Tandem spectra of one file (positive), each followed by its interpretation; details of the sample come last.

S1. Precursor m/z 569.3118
471.3445:100[C28H48NaO4+ loss of H2O4S] 453.3357:77[C25H50NaO3S+] 472.3456:51 454.3333:49 489.3533:44[C28H50NaO5+ loss of SO3] 490.3575:21 473.3494:21 491.3633:10 377.3163:7 455.3401:7 441.3369:6 169.1050:6[C10H17S+] 469.3326:6 123.1168:6[C9H15+] 129.1080:5 394.8619:5 379.3206:5[C24H43O3+] 115.1081:5 396.3299:5 229.1286:5 454.2741:5 407.0696:5
-> Ion C28H50NaO8S+, likely [M+Na]+ of C28H50O8S; structure open. Estimated probability 0.91. Observed at 5.5 min.

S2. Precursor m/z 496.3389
184.0728:100[C5H15NO4P+] 104.1056:14 124.9990:10[C2H6O4P+] 258.1104:9[C8H21NO6P+] 496.3449:9[C24H51NO7P+ (precursor)] 275.1656:8 313.2706:7 355.3221:7[C22H43O3+] 121.0653:7[C8H9O+] 185.0802:7[C9H13O4+] 370.2614:6 123.1146:6 173.0936:6 461.2148:6 325.9163:6 368.2560:6[C17H39NO5P+] 204.9767:6 168.9550:6 494.2169:6 141.0661:5 232.1322:5[C14H18NO2+] 155.0130:5
-> Composition C24H51NO7P+; not identified further. Class: Glycerophospholipids. Estimated probability 0.99. Observed at 7.6 min.

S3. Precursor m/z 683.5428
351.2298:100 353.2669:100[C19H38NaO4+] 352.2310:19 354.2654:11 152.0769:9 355.2693:8 346.3413:6 189.0099:6 165.0147:6 353.0845:5 680.4642:5 319.2934:5 459.2660:5 349.2702:5[C20H38NaO3+] 580.0753:5 244.0136:5 305.2458:5[C18H34NaO2+] 324.1890:5 177.1076:5 267.0806:5 337.6730:5 360.3115:5
-> Composition C38H76NaO8+; not identified further. Estimated probability 0.90. Observed at 8.4 min.

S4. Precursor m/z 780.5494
184.0727:100[C5H15NO4P+] 780.5454:29[C44H79NO8P+ (precursor)] 663.4453:27 117.0966:15 607.3859:15 664.4498:13 465.4120:9 86.1072:9 221.1471:9 145.0867:9[C7H13O3+] 599.4994:9 698.9443:8 185.0799:8[C9H13O4+] 207.9185:8 605.6194:8 193.1148:7 446.7258:7 698.9913:7 116.0698:7[C5H10NO2+] 544.6768:7 372.2146:7[C15H35NO7P+] 374.2731:7
-> phosphatidylcholine; PC 36:5; C44H78NO8P; [M+H]+. Only the total of carbons and double bonds is known. Observed at 9.9 min.

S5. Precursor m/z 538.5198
264.2688:100[C18H34N+] 282.2785:53[C18H36NO+] 265.2703:44 252.2659:28 256.2652:15 253.2717:9 520.5015:9 283.2851:7 158.9651:7 266.2724:6 266.3053:6 172.9868:5 265.2203:5 81.0665:5 329.2487:5 502.4972:5[C34H64NO+ loss of 2 H2O] 311.3043:5 201.1982:5 461.3995:5 184.2094:5 190.8540:5 155.1941:5
-> Fragments are those of a ceramide. Mass fits Cer 18:1;O2/16:0, C34H67NO3, as [M+H]+. Observed at 12.7 min.

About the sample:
Source: Mus musculus
Instrument: maXis
Material: duodenum tissue
Genotype: germ free
Extract: methanol-water (7:3)
Method: C18 reverse phase, ESI positive, maXis impact HD
Title: GF vs. SPF Mouse Duodenum
